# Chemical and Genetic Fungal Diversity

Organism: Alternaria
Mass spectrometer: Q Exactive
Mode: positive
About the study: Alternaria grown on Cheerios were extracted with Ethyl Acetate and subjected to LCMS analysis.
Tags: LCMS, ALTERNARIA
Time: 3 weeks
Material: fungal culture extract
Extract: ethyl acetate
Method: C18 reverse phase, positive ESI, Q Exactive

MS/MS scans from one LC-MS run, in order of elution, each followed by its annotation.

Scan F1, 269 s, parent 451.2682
451.2741 | 100,
415.2477 | 84 (C25H35O5+ (loss of 2 H2O)),
93.0697 | 83 (C7H9+),
81.0698 | 73 (C6H9+),
107.0854 | 71 (C8H11+),
95.0854 | 69 (C7H11+),
121.1010 | 64 (C9H13+),
133.1010 | 63 (C10H13+),
105.0697 | 58 (C8H9+),
135.1166 | 58 (C10H15+),
433.2613 | 57,
119.0854 | 55 (C9H11+),
161.1322 | 54 (C12H17+),
109.1010 | 49 (C8H13+),
147.1166 | 47 (C11H15+),
85.0647 | 45 (C5H9O+),
397.2362 | 41,
159.1166 | 38 (C12H15+),
149.1322 | 37 (C11H17+),
111.0803 | 33 (C7H11O+),
145.1010 | 32 (C11H13+),
173.1321 | 30 (C13H17+),
175.1115 | 29,
135.0804 | 28,
171.1162 | 26 (C13H15+),
97.0647 | 26 (C6H9O+),
109.0646 | 26,
187.1114 | 25,
123.1165 | 24 (C9H15+),
151.1115 | 24,
69.0698 | 24 (C5H9+),
157.1008 | 24 (C12H13+),
123.0802 | 23,
137.0958 | 23,
149.0959 | 23,
379.2257 | 22
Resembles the [M+H-2H2O]+ spectrum of a known compound (CC1CCC2(CO)C(C(=O)O)=CCCC2C1(C)CCC(CO)CCO, m/z 319.2268); the precursor differs by +C5H8O4. (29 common, 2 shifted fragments) Ion formula C25H39O7+. The scaffold is a hypothesis.

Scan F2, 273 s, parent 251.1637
95.0854 | 100 (C7H11+),
123.0802 | 28 (C8H11O+),
251.1636 | 28 (precursor),
139.0751 | 26 (C8H11O2+),
111.0802 | 22 (C7H11O+),
209.1167 | 19 (C12H17O3+ (loss of C3H6)),
119.0854 | 17 (C9H11+),
177.1271 | 14 (C12H17O+ (loss of C3H6O2)),
141.0544 | 10 (C7H9O3+),
208.1089 | 10 (C12H16O3+•),
159.1165 | 9 (C12H15+ (loss of C3H8O3)),
157.0858 | 9 (C8H13O3+ (loss of C7H10)),
97.0647 | 9 (C6H9O+),
67.0542 | 9 (C5H7+),
83.0854 | 8 (C6H11+),
121.1010 | 7 (C9H13+),
139.0388 | 7 (C7H7O3+),
109.0647 | 7 (C7H9O+),
93.0698 | 6 (C7H9+),
107.0854 | 6 (C8H11+),
187.1478 | 5 (C14H19+ (loss of CH2O2 + H2O)),
205.1582 | 5 (C14H21O+ (loss of CH2O2)),
83.0490 | 5 (C5H7O+),
81.0698 | 5 (C6H9+),
145.1010 | 5 (C11H13+),
133.1009 | 5 (C10H13+),
69.0698 | 5 (C5H9+),
131.0854 | 4 (C10H11+),
233.1530 | 4 (C15H21O2+ (loss of H2O)),
55.0544 | 4,
113.0595 | 4,
121.0646 | 4,
127.0751 | 4,
233.1167 | 4,
135.0803 | 4,
149.0960 | 4
The ion is C15H23O3+.

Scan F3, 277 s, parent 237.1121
181.0854 | 100 (C10H13O3+ (loss of C3H4O)),
237.1113 | 92 (precursor),
196.0966 | 56,
197.0806 | 54 (C10H13O4+ (loss of C3H4)),
125.0596 | 22 (C7H9O2+),
137.0596 | 14 (C8H9O2+),
219.1364 | 12,
97.0646 | 11 (C6H9O+),
57.0337 | 11 (C3H5O+),
210.1607 | 10,
191.1063 | 9 (C12H15O2+ (loss of CH2O2)),
81.0698 | 9 (C6H9+),
95.0854 | 9 (C7H11+),
191.1420 | 8,
109.0645 | 8 (C7H9O+),
219.0645 | 7,
178.0855 | 7,
107.0853 | 7 (C8H11+),
109.1010 | 6 (C8H13+),
93.0699 | 6 (C7H9+),
137.0959 | 6 (C9H13O+),
177.0897 | 5,
135.0801 | 5 (C9H11O+),
159.0806 | 5 (C11H11O+ (loss of C2H6O3)),
177.1270 | 5,
182.0889 | 5,
69.0699 | 5 (C5H9+),
121.1012 | 5 (C9H13+),
191.0700 | 5 (C11H11O3+ (loss of C2H6O)),
105.0696 | 4 (C8H9+),
133.1009 | 4 (C10H13+),
149.0958 | 4 (C10H13O+ (loss of C3H4O3)),
159.1163 | 4 (C12H15+ (loss of CH2O4)),
173.0964 | 4 (C12H13O+ (loss of CH2O2 + H2O)),
218.0892 | 4,
153.0543 | 4 (C8H9O3+ (loss of C5H8O))
The ion is C13H17O4+.

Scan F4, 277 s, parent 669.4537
86.0962 | 100 (C5H12N+),
227.1750 | 79 (C12H23N2O2+),
298.2119 | 71 (C15H28N3O3+),
199.1802 | 53 (C11H23N2O+),
128.0704 | 43 (C6H10NO2+),
524.3802 | 40 (C27H50N5O5+),
411.2957 | 34,
185.1282 | 33 (C9H17N2O2+),
337.1586 | 20,
383.3008 | 18 (C20H39N4O3+),
157.1333 | 15 (C8H17N2O+),
253.1904 | 14 (C14H25N2O2+),
496.3849 | 12,
669.4529 | 12 (precursor),
134.0960 | 12 (C9H12N+),
436.2216 | 12,
366.2736 | 9 (C20H36N3O3+),
267.2431 | 8 (C16H31N2O+),
525.3804 | 8 (C31H49N4O3+),
340.2586 | 7 (C18H34N3O3+),
436.7227 | 7,
295.2368 | 7 (C17H31N2O2+),
228.1783 | 6,
439.2352 | 6,
299.2156 | 6,
249.1066 | 6,
241.1542 | 5 (C12H21N2O3+),
412.2988 | 5,
479.3564 | 5,
381.1850 | 4,
384.3040 | 4,
435.2134 | 3,
314.1845 | 3,
207.0988 | 3,
58.0653 | 3,
254.1281 | 3
Likely formula C33H60N6O8 ([M+H]+, ion C33H61N6O8+).

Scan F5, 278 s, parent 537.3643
100.1119 | 100 (C6H14N+),
212.1278 | 75 (C11H18NO3+),
184.1329 | 39 (C10H18NO2+),
182.1173 | 38 (C10H16NO2+),
537.3673 | 30 (precursor),
452.3111 | 27 (C24H42N3O5+ (loss of C4H7NO)),
70.0651 | 20 (C4H8N+),
392.2181 | 8 (C20H30N3O5+),
325.2117 | 8 (C17H29N2O4+),
58.0653 | 7 (C3H8N+),
410.2634 | 5 (C21H36N3O5+),
382.2672 | 5,
101.1154 | 4,
269.1854 | 4,
213.1322 | 4,
453.3170 | 4,
297.2183 | 4,
95.0856 | 3,
69.0701 | 3,
213.1610 | 2,
356.2567 | 2
Likely formula C28H48N4O6 ([M+H]+, ion C28H49N4O6+).

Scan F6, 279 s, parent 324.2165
306.2058 | 100 (C18H28NO3+ (loss of H2O)),
86.0599 | 66 (C4H8NO+),
288.1954 | 39 (C18H26NO2+ (loss of 2 H2O)),
221.1533 | 22 (C14H21O2+),
161.1322 | 22 (C12H17+),
95.0854 | 20 (C7H11+),
81.0698 | 18 (C6H9+),
203.1429 | 18 (C14H19O+),
112.0756 | 18 (C6H10NO+),
107.0854 | 17 (C8H11+),
175.1479 | 16 (C13H19+),
93.0698 | 16 (C7H9+),
119.0854 | 16 (C9H11+),
133.1010 | 14 (C10H13+),
67.0543 | 14 (C5H7+),
307.2108 | 12,
62.0602 | 12 (C2H8NO+),
324.2177 | 11 (precursor),
185.1322 | 10,
138.0912 | 10 (C8H12NO+),
121.1011 | 9 (C9H13+),
105.0698 | 9 (C8H9+),
109.1011 | 9 (C8H13+),
135.1167 | 8 (C10H15+),
79.0541 | 8 (C6H7+),
147.1167 | 7 (C11H15+),
91.0541 | 7 (C7H7+),
147.0802 | 7 (C10H11O+),
264.1958 | 6 (C16H26NO2+ (loss of C2H4O2)),
126.0911 | 6 (C7H12NO+),
69.0699 | 6 (C5H9+),
156.0653 | 6 (C7H10NO3+),
180.0838 | 6,
152.1068 | 6 (C9H14NO+),
85.0646 | 6 (C5H9O+),
164.0703 | 5 (C9H10NO2+)
The ion is C18H30NO4+.

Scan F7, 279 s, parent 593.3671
253.1947 | 100 (C19H25+),
271.2053 | 41 (C19H27O+),
157.1009 | 31 (C12H13+),
575.3568 | 27 (C33H51O8+ (loss of H2O)),
85.0283 | 26 (C4H5O2+),
433.2575 | 24 (C25H37O6+),
147.1166 | 14 (C11H15+),
159.1165 | 12 (C12H15+),
121.1010 | 11 (C9H13+),
109.1011 | 11 (C8H13+),
85.0647 | 10 (C5H9O+),
254.1981 | 10,
113.0595 | 10 (C6H9O2+),
127.0388 | 10 (C6H7O3+),
593.3683 | 9 (precursor),
107.0854 | 9 (C8H11+),
145.0493 | 8 (C6H9O4+),
133.1010 | 8 (C10H13+),
517.3153 | 8 (C30H45O7+ (loss of C3H8O2)),
171.1165 | 8 (C13H15+),
145.1010 | 7 (C11H13+),
97.0283 | 7 (C5H5O2+),
576.3592 | 6,
131.0853 | 6 (C10H11+),
197.1323 | 5 (C15H17+),
143.0853 | 5 (C11H11+),
81.0698 | 5 (C6H9+),
95.0854 | 5 (C7H11+),
395.2933 | 4 (C27H39O2+),
272.2088 | 4,
434.2611 | 4,
67.0543 | 4 (C5H7+),
161.1320 | 4,
69.0335 | 4,
173.1323 | 4,
211.1478 | 4
The ion is C33H53O9+.

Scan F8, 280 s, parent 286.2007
113.0595 | 100 (C6H9O2+),
251.1636 | 72 (C15H23O3+ (loss of H2O + NH3)),
133.1010 | 45 (C10H13+),
233.1532 | 43 (C15H21O2+ (loss of 2 H2O + NH3)),
149.1322 | 42 (C11H17+),
179.1064 | 37,
107.0854 | 29 (C8H11+),
95.0854 | 29 (C7H11+),
191.1426 | 24 (C13H19O+ (loss of C2H9NO3)),
269.1740 | 23 (C15H25O4+ (loss of NH3)),
99.0803 | 21 (C6H11O+),
121.1009 | 19 (C9H13+),
195.1374 | 19 (C12H19O2+ (loss of C3H9NO2)),
163.1478 | 18 (C12H19+),
135.1166 | 18 (C10H15+),
93.0697 | 18 (C7H9+),
161.0959 | 18,
109.0646 | 17 (C7H9O+),
205.1584 | 16 (C14H21O+ (loss of CH7NO3)),
111.0802 | 16 (C7H11O+),
209.1532 | 15 (C13H21O2+ (loss of C2H7NO2)),
81.0698 | 14 (C6H9+),
187.1480 | 13 (C14H19+ (loss of CH9NO4)),
215.1426 | 13 (C15H19O+ (loss of H9NO3)),
173.1323 | 13 (C13H17+),
139.0751 | 13 (C8H11O2+),
71.0491 | 12 (C4H7O+),
167.1428 | 12 (C11H19O+),
159.1163 | 12 (C12H15+),
147.1166 | 11 (C11H15+),
105.0698 | 11 (C8H9+),
109.1010 | 11 (C8H13+),
97.0646 | 10 (C6H9O+),
119.0854 | 9 (C9H11+),
157.0856 | 9 (C8H13O3+),
123.0802 | 8 (C8H11O+)
The ion is C15H28NO4+.

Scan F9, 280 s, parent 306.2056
306.2058 | 100 (precursor),
86.0598 | 68 (C4H8NO+),
288.1951 | 52 (C18H26NO2+ (loss of H2O)),
95.0853 | 23 (C7H11+),
113.0595 | 23 (C6H9O2+),
161.1322 | 23 (C12H17+),
81.0697 | 23 (C6H9+),
221.1532 | 22 (C14H21O2+ (loss of C4H7NO)),
119.0854 | 21 (C9H11+),
93.0697 | 21 (C7H9+),
175.1478 | 20 (C13H19+),
58.0653 | 20 (C3H8N+),
135.0998 | 20,
203.1426 | 19 (C14H19O+),
134.0961 | 19 (C9H12N+),
112.0755 | 18 (C6H10NO+),
107.0854 | 18 (C8H11+),
133.1008 | 18 (C10H13+),
67.0543 | 16 (C5H7+),
114.0628 | 15,
185.1322 | 13 (C14H17+),
109.1010 | 13 (C8H13+),
105.0696 | 12 (C8H9+),
138.0912 | 12 (C8H12NO+),
260.2006 | 11 (C17H26NO+ (loss of CH2O2)),
135.1162 | 11 (C10H15+),
147.1165 | 10 (C11H15+),
147.0803 | 10 (C10H11O+),
79.0541 | 10 (C6H7+),
121.1010 | 10 (C9H13+),
149.1322 | 9 (C11H17+),
69.0698 | 9 (C5H9+),
164.0701 | 8 (C9H10NO2+),
91.0540 | 8 (C7H7+),
220.1157 | 7,
219.1737 | 7 (C15H23O+ (loss of C3H5NO2))
The ion is C18H28NO3+. May be an in-source fragment of F6.

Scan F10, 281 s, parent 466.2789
413.2311 | 100 (C25H33O5+ (loss of 2 H2O + NH3)),
431.2419 | 86 (C25H35O6+ (loss of H2O + NH3)),
395.2211 | 47 (C25H31O4+ (loss of H9NO3)),
107.0853 | 45 (C8H11+),
95.0854 | 44 (C7H11+),
447.3104 | 42,
121.1010 | 39 (C9H13+),
85.0647 | 36 (C5H9O+),
93.0697 | 33 (C7H9+),
281.2255 | 32 (C21H29+),
81.0697 | 31 (C6H9+),
109.1009 | 29 (C8H13+),
147.1167 | 26 (C11H15+),
113.0594 | 25 (C6H9O2+),
135.0802 | 25 (C9H11O+),
133.1009 | 25 (C10H13+),
275.1273 | 24 (C16H19O4+),
119.0854 | 23 (C9H11+),
449.2521 | 23 (C25H37O7+ (loss of NH3)),
269.1893 | 23 (C19H25O+),
299.2355 | 22 (C21H31O+),
159.1164 | 22 (C12H15+),
367.2258 | 20 (C24H31O3+ (loss of CH9NO4)),
161.0959 | 19 (C11H13O+),
109.0645 | 19 (C7H9O+),
123.0802 | 19 (C8H11O+),
145.1008 | 19 (C11H13+),
448.3124 | 18,
149.0958 | 18 (C10H13O+),
135.1166 | 18 (C10H15+),
171.1164 | 16 (C13H15+),
217.1218 | 16 (C14H17O2+),
215.1429 | 16 (C15H19O+),
163.1115 | 16 (C11H15O+),
411.2893 | 16,
377.2103 | 16 (C25H29O3+ (loss of H11NO4))
The ion is C25H40NO7+.

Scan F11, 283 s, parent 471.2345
471.2320 | 100 (precursor),
427.2452 | 15 (C24H36NaO5+ (loss of CO2)),
453.2637 | 8,
207.0987 | 8 (C10H16NaO3+),
177.0883 | 8 (C9H14NaO2+),
220.1065 | 7,
191.0679 | 7 (C9H12NaO3+),
111.0802 | 6 (C7H11O+),
109.1010 | 6 (C8H13+),
71.0491 | 6 (C4H7O+),
95.0854 | 5 (C7H11+),
189.0906 | 5 (C12H13O2+),
345.1679 | 5,
435.2524 | 5,
107.0854 | 5 (C8H11+),
93.0698 | 5 (C7H9+),
97.0648 | 4 (C6H9O+),
121.1011 | 4 (C9H13+),
81.0697 | 4 (C6H9+),
83.0854 | 4 (C6H11+),
69.0699 | 4 (C5H9+),
109.0646 | 4 (C7H9O+),
123.1169 | 3 (C9H15+),
119.0853 | 3 (C9H11+),
281.1517 | 3 (C17H22NaO2+),
279.1361 | 3 (C17H20NaO2+),
99.0803 | 3 (C6H11O+),
219.0992 | 3 (C11H16NaO3+),
163.1113 | 3 (C11H15O+),
221.0910 | 3,
133.1009 | 3 (C10H13+),
159.1164 | 3 (C12H15+),
297.1494 | 3,
283.1485 | 3 (C22H19+),
123.0804 | 3 (C8H11O+),
135.0802 | 3 (C9H11O+)
Likely formula C25H36O7 ([M+Na]+, ion C25H36NaO7+).

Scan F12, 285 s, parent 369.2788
369.2779 | 100 (precursor),
107.0853 | 45 (C8H11+),
95.0854 | 43 (C7H11+),
93.0697 | 37 (C7H9+),
81.0697 | 36 (C6H9+),
109.1010 | 36 (C8H13+),
133.1009 | 35 (C10H13+),
351.2680 | 33 (C25H35O+ (loss of H2O)),
121.1009 | 31 (C9H13+),
135.1166 | 29 (C10H15+),
159.1163 | 28 (C12H15+),
161.1322 | 26 (C12H17+),
147.1166 | 25 (C11H15+),
201.1633 | 24 (C15H21+),
119.0852 | 23 (C9H11+),
145.1009 | 20 (C11H13+),
173.1320 | 20 (C13H17+),
229.1565 | 18,
105.0697 | 17 (C8H9+),
123.1164 | 17 (C9H15+),
137.0959 | 16 (C9H13O+),
153.0906 | 14 (C9H13O2+),
149.1321 | 13 (C11H17+),
69.0698 | 13 (C5H9+),
79.0541 | 13 (C6H7+),
187.1477 | 13 (C14H19+),
185.1322 | 12 (C14H17+),
67.0542 | 12 (C5H7+),
157.1008 | 12 (C12H13+),
199.1481 | 11 (C15H19+),
171.1166 | 11 (C13H15+),
149.0960 | 11 (C10H13O+),
163.1113 | 10 (C11H15O+),
175.1479 | 9 (C13H19+),
213.1632 | 8 (C16H21+),
97.0648 | 8 (C6H9O+)
The ion is C25H37O2+.

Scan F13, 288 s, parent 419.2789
383.2574 | 100 (C25H35O3+ (loss of 2 H2O)),
401.2683 | 80 (C25H37O4+ (loss of H2O)),
365.2466 | 75 (C25H33O2+ (loss of 3 H2O)),
107.0854 | 57 (C8H11+),
95.0854 | 56 (C7H11+),
419.2776 | 52 (precursor),
133.1010 | 51 (C10H13+),
121.1010 | 50 (C9H13+),
119.0853 | 46 (C9H11+),
159.1165 | 44 (C12H15+),
81.0698 | 44 (C6H9+),
93.0697 | 40 (C7H9+),
147.1166 | 39 (C11H15+),
135.1165 | 39 (C10H15+),
161.1321 | 36 (C12H17+),
109.1010 | 33 (C8H13+),
145.1010 | 33 (C11H13+),
173.1322 | 30 (C13H17+),
199.1478 | 28 (C15H19+),
105.0697 | 27 (C8H9+),
213.1632 | 25 (C16H21+),
201.1633 | 25 (C15H21+),
185.1321 | 24 (C14H17+),
157.1008 | 23 (C12H13+),
171.1164 | 23 (C13H15+),
177.0899 | 22 (C11H13O2+),
123.1166 | 22 (C9H15+),
134.0960 | 19,
175.1113 | 19 (C12H15O+),
69.0699 | 19 (C5H9+),
347.2361 | 19 (C25H31O+ (loss of H8O4)),
384.2608 | 19,
149.1323 | 18 (C11H17+),
151.1113 | 17 (C10H15O+),
149.0958 | 17 (C10H13O+),
123.0802 | 17 (C8H11O+)
Likely formula C25H38O5 ([M+H]+, ion C25H39O5+).

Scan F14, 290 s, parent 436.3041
95.0853 | 100 (C7H11+),
81.0698 | 97 (C6H9+),
121.1010 | 93 (C9H13+),
107.0853 | 81 (C8H11+),
119.0854 | 72 (C9H11+),
133.1010 | 70 (C10H13+),
383.2579 | 66 (C25H35O3+ (loss of 2 H2O + NH3)),
109.1011 | 64 (C8H13+),
93.0697 | 64 (C7H9+),
135.1165 | 61 (C10H15+),
401.2702 | 58,
365.2477 | 57 (C25H33O2+ (loss of H9NO3)),
159.1164 | 56 (C12H15+),
147.1166 | 52 (C11H15+),
161.1322 | 50 (C12H17+),
69.0699 | 46 (C5H9+),
177.0891 | 45,
123.1165 | 45 (C9H15+),
109.0645 | 43 (C7H9O+),
97.0646 | 43 (C6H9O+),
145.1008 | 41 (C11H13+),
419.2629 | 41,
111.0803 | 39 (C7H11O+),
157.1009 | 39 (C12H13+),
135.0804 | 39 (C9H11O+),
105.0698 | 38 (C8H9+),
279.1375 | 36,
67.0543 | 36 (C5H7+),
173.1321 | 34 (C13H17+),
171.1163 | 34 (C13H15+),
149.0958 | 31 (C10H13O+),
149.1324 | 31 (C11H17+),
175.1112 | 31 (C12H15O+),
123.0802 | 31 (C8H11O+),
151.0748 | 31 (C9H11O2+),
185.1322 | 30 (C14H17+)
The ion is C25H42NO5+. Likely class: Prenol lipids.

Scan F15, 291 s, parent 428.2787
214.1069 | 100 (C10H16NO4+),
428.2791 | 65 (precursor),
72.0807 | 26 (C4H10N+),
356.2211 | 16 (C22H30NO3+ (loss of C4H8O)),
312.1698 | 11,
410.2694 | 10 (C26H36NO3+ (loss of H2O)),
196.0963 | 9 (C10H14NO3+),
215.1104 | 7,
170.1172 | 6 (C9H16NO2+),
256.1805 | 5,
159.1165 | 4,
392.2581 | 4,
187.1114 | 4,
182.1173 | 4,
271.2052 | 3,
213.1604 | 3,
185.1647 | 3,
330.1806 | 3,
145.1010 | 3,
316.1638 | 3,
253.1951 | 3,
119.0854 | 3,
357.2243 | 3,
241.1582 | 3,
338.2108 | 3,
86.0962 | 3,
161.1322 | 3,
215.1792 | 2,
95.0853 | 2,
199.1481 | 2,
97.0647 | 2,
157.1007 | 2,
409.2711 | 2,
189.1020 | 2,
217.0970 | 2,
132.0805 | 2
Likely formula C26H37NO4 ([M+H]+, ion C26H38NO4+).

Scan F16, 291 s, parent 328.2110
100.0755 | 100 (C5H10NO+),
118.0860 | 13 (C5H12NO2+),
328.2117 | 12 (precursor),
101.0596 | 9 (C5H9O2+),
310.2010 | 8 (C17H28NO4+ (loss of H2O)),
147.1165 | 5 (C11H15+),
133.1010 | 4,
193.1219 | 3,
101.0787 | 3,
165.1271 | 3,
81.0698 | 3,
175.1113 | 3,
282.1481 | 2,
95.0853 | 2
The ion is C17H30NO5+.

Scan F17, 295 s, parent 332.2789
314.2683 | 100 (C18H36NO3+ (loss of H2O)),
250.2525 | 52 (C17H32N+ (loss of CH6O4)),
268.2631 | 40 (C17H34NO+ (loss of CH2O2 + H2O)),
296.2578 | 33 (C18H34NO2+ (loss of 2 H2O)),
74.0236 | 23 (C2H4NO2+),
95.0854 | 12 (C7H11+),
315.2711 | 10,
81.0698 | 10 (C6H9+),
121.1009 | 9 (C9H13+),
109.1011 | 8 (C8H13+),
135.1167 | 8 (C10H15+),
69.0699 | 7 (C5H9+),
67.0542 | 6 (C5H7+),
107.0854 | 5 (C8H11+),
83.0854 | 5 (C6H11+),
251.2568 | 5,
179.1064 | 4 (C11H15O2+),
269.2661 | 4,
97.1011 | 4,
297.2605 | 4,
332.2795 | 4 (precursor),
93.0698 | 4,
233.2259 | 3,
95.0490 | 3,
123.1163 | 3,
149.1320 | 3,
55.0544 | 3,
133.1010 | 3,
57.0701 | 3,
79.0540 | 3,
56.0497 | 3,
161.0957 | 2,
123.0437 | 2,
119.0850 | 2
Likely formula C18H37NO4 ([M+H]+, ion C18H38NO4+). Likely class: Fatty Acyls.
Chance of each structure for C18H37NO4 [M+H]+: Simplifungin, CCCCCCC(O)CCCCCCCCC(O)C(N)C(=O)O: 0.10; CCCCCCCCCCCCCC(O)CC(O)C(N)C(=O)O (in silico): 0.03; other: 0.87

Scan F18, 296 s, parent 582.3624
385.2732 | 100 (C25H37O3+),
275.1611 | 81,
367.2615 | 46,
262.2159 | 42 (C17H28NO+),
177.0882 | 41,
207.0986 | 37,
279.2319 | 36 (C18H31O2+),
95.0855 | 33 (C7H11+),
81.0698 | 31 (C6H9+),
121.1009 | 25 (C9H13+),
109.1013 | 24 (C8H13+),
276.1639 | 23,
403.2831 | 22 (C25H39O4+),
107.0852 | 22 (C8H11+),
290.2108 | 20 (C18H28NO2+),
135.1170 | 20 (C10H15+),
349.2520 | 18,
85.0284 | 16 (C4H5O2+),
93.0697 | 16 (C7H9+),
201.1634 | 16 (C15H21+),
386.2766 | 16,
145.1007 | 13 (C11H13+),
147.1167 | 12 (C11H15+),
133.1011 | 12 (C10H13+),
149.1318 | 12 (C11H17+),
123.1164 | 11 (C9H15+),
173.1321 | 11 (C13H17+),
283.1503 | 11,
582.3584 | 11 (precursor),
119.0850 | 11 (C9H11+),
159.1165 | 11 (C12H15+),
161.1326 | 11 (C12H17+),
185.1322 | 11 (C14H17+),
67.0543 | 11 (C5H7+),
231.1369 | 9 (C15H19O2+),
69.0700 | 9 (C5H9+)
The ion is C31H52NO9+.
